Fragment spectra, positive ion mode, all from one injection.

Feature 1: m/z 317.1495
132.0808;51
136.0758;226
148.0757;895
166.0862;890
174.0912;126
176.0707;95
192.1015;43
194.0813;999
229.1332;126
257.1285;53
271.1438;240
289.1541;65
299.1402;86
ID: The ion is C17H21N2O4+. Estimated probability 0.99. Observed at 5.7 min.
Peak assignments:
132.0808 C9H10N+
136.0758 C8H10NO+
148.0757 C9H10NO+
166.0862 C9H12NO2+
174.0912 C11H12NO+
176.0707 C10H10NO2+
192.1015 C11H14NO2+
194.0813 C10H12NO3+
229.1332 C14H17N2O+ (loss of C3H4O3)
257.1285 C15H17N2O2+ (loss of C2H4O2)
271.1438 C16H19N2O2+ (loss of CH2O2)
289.1541 C16H21N2O3+ (loss of CO)
299.1402 C17H19N2O3+ (loss of H2O)

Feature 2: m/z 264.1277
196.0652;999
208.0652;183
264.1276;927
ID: C12H18N5S+; most likely C12H17N5S as [M+H]+. No structure assigned. Class: Imidazopyrimidines. Estimated probability 0.98. Observed at 5.8 min.
Peak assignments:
196.0652 C7H10N5S+ (loss of C5H8)
208.0652 C8H10N5S+ (loss of C4H8)
264.1276 C12H18N5S+ (precursor)
Chance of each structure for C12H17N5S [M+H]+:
CSc1nc(NCC=C(C)C)c2ncn(C)c2n1 0.50
CSc1nc(NCC=C(C)C)c2c(ncn2C)n1 0.09
CSc1nc(NCC=C(C)C)c2n[nH]c(C)c2n1 0.03
other 0.38

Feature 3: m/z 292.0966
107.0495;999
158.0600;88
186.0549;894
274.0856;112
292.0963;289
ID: C18H14NO3+; most likely C18H13NO3 as [M+H]+. No structure assigned. Estimated probability 0.77. Observed at 6.0 min.
Peak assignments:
107.0495 C7H7O+
158.0600 C10H8NO+
186.0549 C11H8NO2+
274.0856 C18H12NO2+ (loss of H2O)
292.0963 C18H14NO3+ (precursor)

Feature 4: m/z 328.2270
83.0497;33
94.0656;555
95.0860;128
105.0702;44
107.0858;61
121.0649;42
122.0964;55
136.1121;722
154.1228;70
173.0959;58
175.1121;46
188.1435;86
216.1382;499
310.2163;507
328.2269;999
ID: C21H30NO2+; most likely C21H29NO2 as [M+H]+. No structure assigned. Class: Phenol ethers. Estimated probability 0.86. Observed at 6.2 min.
Peak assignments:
83.0497 C5H7O+
94.0656 C6H8N+
95.0860 C7H11+
105.0702 C8H9+
107.0858 C8H11+
121.0649 C8H9O+
122.0964 C8H12N+
136.1121 C9H14N+
154.1228 C9H16NO+
173.0959 C12H13O+
175.1121 C12H15O+
188.1435 C13H18N+
216.1382 C14H18NO+
310.2163 C21H28NO+ (loss of H2O)
328.2269 C21H30NO2+ (precursor)

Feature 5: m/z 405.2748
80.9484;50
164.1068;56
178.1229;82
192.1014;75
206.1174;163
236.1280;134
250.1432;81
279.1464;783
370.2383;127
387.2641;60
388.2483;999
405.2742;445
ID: The ion is C23H37N2O4+. Estimated probability 0.99. Observed at 6.3 min.
Peak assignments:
164.1068 C10H14NO+
178.1229 C11H16NO+
192.1014 C11H14NO2+
206.1174 C12H16NO2+
236.1280 C13H18NO3+
250.1432 C14H20NO3+
279.1464 C15H21NO4+•
370.2383 C23H32NO3+ (loss of H2O + NH3)
387.2641 C23H35N2O3+ (loss of H2O)
388.2483 C23H34NO4+ (loss of NH3)
405.2742 C23H37N2O4+ (precursor)

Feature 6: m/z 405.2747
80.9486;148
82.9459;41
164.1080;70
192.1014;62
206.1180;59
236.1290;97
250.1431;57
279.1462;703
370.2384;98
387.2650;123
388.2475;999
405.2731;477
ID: The ion is C23H37N2O4+. Estimated probability 0.99. Observed at 6.4 min.
Peak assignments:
164.1080 C10H14NO+
192.1014 C11H14NO2+
206.1180 C12H16NO2+
236.1290 C13H18NO3+
250.1431 C14H20NO3+
279.1462 C15H21NO4+•
370.2384 C23H32NO3+ (loss of H2O + NH3)
387.2650 C23H35N2O3+ (loss of H2O)
388.2475 C23H34NO4+ (loss of NH3)
405.2731 C23H37N2O4+ (precursor)

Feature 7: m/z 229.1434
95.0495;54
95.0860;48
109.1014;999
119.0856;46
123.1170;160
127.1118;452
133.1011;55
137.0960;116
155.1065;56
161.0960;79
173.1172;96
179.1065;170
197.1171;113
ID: C12H21O4+; most likely C12H20O4 as [M+H]+. No structure assigned. Class: Keto acids and derivatives. Estimated probability 0.99. Observed at 6.6 min.
Peak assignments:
95.0495 C6H7O+
95.0860 C7H11+
109.1014 C8H13+
119.0856 C9H11+
123.1170 C9H15+
127.1118 C8H15O+
133.1011 C10H13+ (loss of C2H8O4)
137.0960 C9H13O+ (loss of C3H8O3)
155.1065 C9H15O2+ (loss of C3H6O2)
161.0960 C11H13O+ (loss of CH8O3)
173.1172 C9H17O3+ (loss of C3H4O)
179.1065 C11H15O2+ (loss of CH6O2)
197.1171 C11H17O3+ (loss of CH4O)

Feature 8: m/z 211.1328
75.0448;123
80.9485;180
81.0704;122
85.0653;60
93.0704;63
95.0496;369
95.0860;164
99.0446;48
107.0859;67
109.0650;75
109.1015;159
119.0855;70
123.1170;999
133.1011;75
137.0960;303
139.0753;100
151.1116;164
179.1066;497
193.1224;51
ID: The ion is C12H19O3+. Estimated probability 1.00. Observed at 6.6 min.
Peak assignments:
75.0448 C3H7O2+
81.0704 C6H9+
85.0653 C5H9O+
93.0704 C7H9+
95.0496 C6H7O+
95.0860 C7H11+
99.0446 C5H7O2+
107.0859 C8H11+
109.0650 C7H9O+
109.1015 C8H13+
119.0855 C9H11+ (loss of C3H8O3)
123.1170 C9H15+ (loss of C3H4O3)
133.1011 C10H13+ (loss of C2H6O3)
137.0960 C9H13O+ (loss of C3H6O2)
139.0753 C8H11O2+ (loss of C4H8O)
151.1116 C10H15O+ (loss of C2H4O2)
179.1066 C11H15O2+ (loss of CH4O)
193.1224 C12H17O2+ (loss of H2O)

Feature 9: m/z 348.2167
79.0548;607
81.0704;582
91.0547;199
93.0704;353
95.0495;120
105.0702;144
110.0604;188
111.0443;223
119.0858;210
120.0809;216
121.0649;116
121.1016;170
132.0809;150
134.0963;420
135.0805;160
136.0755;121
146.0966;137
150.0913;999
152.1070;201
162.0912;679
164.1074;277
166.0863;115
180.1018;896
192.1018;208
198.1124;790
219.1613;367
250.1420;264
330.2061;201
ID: The ion is C20H30NO4+. Estimated probability 1.00. Observed at 6.8 min.
Peak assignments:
79.0548 C6H7+
81.0704 C6H9+
91.0547 C7H7+
93.0704 C7H9+
95.0495 C6H7O+
105.0702 C8H9+
110.0604 C6H8NO+
111.0443 C6H7O2+
119.0858 C9H11+
120.0809 C8H10N+
121.0649 C8H9O+
121.1016 C9H13+
132.0809 C9H10N+
134.0963 C9H12N+
135.0805 C9H11O+
136.0755 C8H10NO+
146.0966 C10H12N+
150.0913 C9H12NO+
152.1070 C9H14NO+
162.0912 C10H12NO+
164.1074 C10H14NO+
166.0863 C9H12NO2+
180.1018 C10H14NO2+
192.1018 C11H14NO2+
198.1124 C10H16NO3+
219.1613 C14H21NO+•
330.2061 C20H28NO3+ (loss of H2O)

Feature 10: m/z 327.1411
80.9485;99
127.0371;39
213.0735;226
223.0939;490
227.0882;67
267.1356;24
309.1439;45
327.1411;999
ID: C14H24NaO7+; most likely C14H24O7 as [M+Na]+. No structure assigned. Estimated probability 0.95. Observed at 6.9 min.
Peak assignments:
127.0371 C4H8NaO3+
213.0735 C8H14NaO5+
223.0939 C10H16NaO4+
327.1411 C14H24NaO7+ (precursor)
Chance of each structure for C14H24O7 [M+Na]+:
CCOC(=O)CC(C)OC(=O)CC(C)OC(=O)CC(C)O 0.23
6-[4-(4-hydroxybutanoyloxy)butanoyloxy]hexanoic acid, O=C(O)CCCCCOC(=O)CCCOC(=O)CCCO 0.03
other 0.74

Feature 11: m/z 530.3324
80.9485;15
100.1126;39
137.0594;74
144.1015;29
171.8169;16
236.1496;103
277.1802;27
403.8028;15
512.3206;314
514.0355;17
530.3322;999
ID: Ion formula probably C27H48NO9+. Estimated probability 0.69. Observed at 7.0 min.
Peak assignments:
100.1126 C6H14N+
137.0594 C8H9O2+
144.1015 C7H14NO2+
236.1496 C10H22NO5+
277.1802 C17H25O3+
512.3206 C27H46NO8+ (loss of H2O)
530.3322 C27H48NO9+ (precursor)

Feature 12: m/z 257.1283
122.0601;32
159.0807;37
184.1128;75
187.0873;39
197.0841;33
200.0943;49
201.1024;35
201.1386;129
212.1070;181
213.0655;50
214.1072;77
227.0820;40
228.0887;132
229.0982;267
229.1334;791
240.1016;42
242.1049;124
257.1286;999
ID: The ion is C15H17N2O2+. Possibly formed in the source. Estimated probability 1.00. Observed at 7.0 min.
Peak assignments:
122.0601 C7H8NO+
159.0807 C11H11O+ (loss of C4H6N2O)
184.1128 C13H14N+ (loss of C2H3NO2)
187.0873 C11H11N2O+ (loss of C4H6O)
201.1024 C12H13N2O+ (loss of C3H4O)
201.1386 C13H17N2+ (loss of C2O2)
212.1070 C14H14NO+ (loss of CH3NO)
213.0655 C12H9N2O2+ (loss of C3H8)
227.0820 C13H11N2O2+ (loss of C2H6)
228.0887 C13H12N2O2+•
229.0982 C13H13N2O2+ (loss of C2H4)
229.1334 C14H17N2O+ (loss of CO)
240.1016 C15H14NO2+ (loss of NH3)
242.1049 C14H14N2O2+•
257.1286 C15H17N2O2+ (precursor)

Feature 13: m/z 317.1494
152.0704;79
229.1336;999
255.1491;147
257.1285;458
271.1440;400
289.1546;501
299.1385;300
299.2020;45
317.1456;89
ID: C17H21N2O4+; most likely C17H20N2O4 as [M+H]+. No structure assigned. Class: Tetrapyrroles and derivatives. Estimated probability 0.85. Observed at 7.0 min.
Peak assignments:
152.0704 C8H10NO2+
229.1336 C14H17N2O+ (loss of C3H4O3)
255.1491 C16H19N2O+ (loss of CH2O3)
257.1285 C15H17N2O2+ (loss of C2H4O2)
271.1440 C16H19N2O2+ (loss of CH2O2)
289.1546 C16H21N2O3+ (loss of CO)
299.1385 C17H19N2O3+ (loss of H2O)
Chance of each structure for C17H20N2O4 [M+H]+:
CCC1=C(C)C(=O)NC1=Cc1[nH]c(C=O)c(CCC(=O)O)c1C (in silico) 0.11
CCC1=C(C)C(=Cc2[nH]c(C=O)c(CCC(=O)O)c2C)NC1=O (in silico) 0.05
other 0.84

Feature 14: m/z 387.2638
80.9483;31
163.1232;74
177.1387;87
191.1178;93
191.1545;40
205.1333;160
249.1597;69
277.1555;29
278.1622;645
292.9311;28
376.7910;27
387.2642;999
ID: Level 4: C23H34N2O3 | [M+H]+. Observed at 7.1 min.
Peak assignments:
163.1232 C10H15N2+
177.1387 C11H17N2+
191.1178 C11H15N2O+
191.1545 C12H19N2+
205.1333 C12H17N2O+
249.1597 C14H21N2O2+
277.1555 C15H21N2O3+
278.1622 C15H22N2O3+•
387.2642 C23H35N2O3+ (precursor)

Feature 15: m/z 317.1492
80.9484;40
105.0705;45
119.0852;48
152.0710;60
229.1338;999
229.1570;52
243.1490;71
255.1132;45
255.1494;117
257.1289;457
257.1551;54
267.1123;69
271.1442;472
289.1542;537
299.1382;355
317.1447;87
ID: C17H21N2O4+; most likely C17H20N2O4 as [M+H]+. No structure assigned. Class: Tetrapyrroles and derivatives. Estimated probability 0.84. Observed at 7.1 min.
Peak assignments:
105.0705 C8H9+
119.0852 C9H11+
152.0710 C8H10NO2+
229.1338 C14H17N2O+ (loss of C3H4O3)
243.1490 C15H19N2O+ (loss of C2H2O3)
255.1132 C15H15N2O2+ (loss of C2H6O2)
255.1494 C16H19N2O+ (loss of CH2O3)
257.1289 C15H17N2O2+ (loss of C2H4O2)
267.1123 C16H15N2O2+ (loss of CH6O2)
271.1442 C16H19N2O2+ (loss of CH2O2)
289.1542 C16H21N2O3+ (loss of CO)
Chance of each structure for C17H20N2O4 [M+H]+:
CCC1=C(C)C(=O)NC1=Cc1[nH]c(C=O)c(CCC(=O)O)c1C (in silico) 0.11
CCC1=C(C)C(=Cc2[nH]c(C=O)c(CCC(=O)O)c2C)NC1=O (in silico) 0.05
other 0.84

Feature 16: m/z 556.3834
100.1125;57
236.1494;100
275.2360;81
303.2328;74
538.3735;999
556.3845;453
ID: Ion formula probably C30H54NO8+. Estimated probability 0.69. Observed at 7.4 min.
Peak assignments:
100.1125 C6H14N+
236.1494 C10H22NO5+
303.2328 C20H31O2+
538.3735 C30H52NO7+ (loss of H2O)
556.3845 C30H54NO8+ (precursor)

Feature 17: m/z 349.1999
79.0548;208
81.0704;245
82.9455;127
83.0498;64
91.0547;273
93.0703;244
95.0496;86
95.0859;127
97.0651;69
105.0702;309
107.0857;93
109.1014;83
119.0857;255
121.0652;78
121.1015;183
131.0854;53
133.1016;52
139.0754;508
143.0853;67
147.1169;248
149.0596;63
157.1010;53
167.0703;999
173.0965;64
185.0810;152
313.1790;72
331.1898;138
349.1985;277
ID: The ion is C20H29O5+. Estimated probability 1.00. Observed at 7.4 min.
Peak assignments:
79.0548 C6H7+
81.0704 C6H9+
83.0498 C5H7O+
91.0547 C7H7+
93.0703 C7H9+
95.0496 C6H7O+
95.0859 C7H11+
97.0651 C6H9O+
105.0702 C8H9+
107.0857 C8H11+
109.1014 C8H13+
119.0857 C9H11+
121.0652 C8H9O+
121.1015 C9H13+
131.0854 C10H11+
133.1016 C10H13+
139.0754 C8H11O2+
143.0853 C11H11+
147.1169 C11H15+
149.0596 C9H9O2+
157.1010 C12H13+
167.0703 C9H11O3+
173.0965 C12H13O+
185.0810 C9H13O4+
331.1898 C20H27O4+ (loss of H2O)
349.1985 C20H29O5+ (precursor)

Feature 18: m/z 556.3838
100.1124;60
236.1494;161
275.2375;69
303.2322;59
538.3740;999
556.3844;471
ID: Ion formula probably C30H54NO8+. Estimated probability 0.69. Observed at 7.5 min.
Peak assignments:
100.1124 C6H14N+
236.1494 C10H22NO5+
275.2375 C19H31O+
303.2322 C20H31O2+
538.3740 C30H52NO7+ (loss of H2O)
556.3844 C30H54NO8+ (precursor)

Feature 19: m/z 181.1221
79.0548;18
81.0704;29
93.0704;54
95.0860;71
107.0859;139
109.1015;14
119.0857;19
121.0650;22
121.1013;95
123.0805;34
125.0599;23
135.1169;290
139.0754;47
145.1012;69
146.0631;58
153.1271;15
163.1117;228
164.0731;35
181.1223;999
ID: Neutral formula C11H16O2 ([M+H]+); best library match Dihydroactinidiolide, SMILES CC1(C)CCCC2(C)OC(=O)C=C12. Class: Organoheterocyclic compounds / Benzofurans. Observed at 7.5 min.
Peak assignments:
79.0548 C6H7+
81.0704 C6H9+
93.0704 C7H9+ (loss of C4H8O2)
95.0860 C7H11+ (loss of C4H6O2)
107.0859 C8H11+ (loss of C3H6O2)
109.1015 C8H13+ (loss of C3H4O2)
119.0857 C9H11+ (loss of C2H6O2)
121.0650 C8H9O+ (loss of C3H8O)
121.1013 C9H13+ (loss of C2H4O2)
123.0805 C8H11O+ (loss of C3H6O)
125.0599 C7H9O2+ (loss of C4H8)
135.1169 C10H15+ (loss of CH2O2)
139.0754 C8H11O2+ (loss of C3H6)
145.1012 C11H13+ (loss of 2 H2O)
153.1271 C10H17O+ (loss of CO)
163.1117 C11H15O+ (loss of H2O)
181.1223 C11H17O2+ (precursor)

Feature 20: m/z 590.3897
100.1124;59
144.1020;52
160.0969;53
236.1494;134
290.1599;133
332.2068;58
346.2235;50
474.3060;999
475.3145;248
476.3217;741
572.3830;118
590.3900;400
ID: C30H56NO10+ fits the precursor and fragments; [M+H]+ of C30H55NO10. Structure not assigned. Observed at 7.7 min.
Peak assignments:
100.1124 C6H14N+
144.1020 C7H14NO2+
160.0969 C7H14NO3+
236.1494 C10H22NO5+
290.1599 C13H24NO6+
332.2068 C16H30NO6+
346.2235 C17H32NO6+
474.3060 C24H44NO8+
476.3217 C24H46NO8+
590.3900 C30H56NO10+ (precursor)

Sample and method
Source given for the study: environmental samples
MS platform: Q Exactive
Preparation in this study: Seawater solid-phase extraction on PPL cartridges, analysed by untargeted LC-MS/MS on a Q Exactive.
Extract: PPL solid-phase extraction
Material: coastal sea water DOM
Project: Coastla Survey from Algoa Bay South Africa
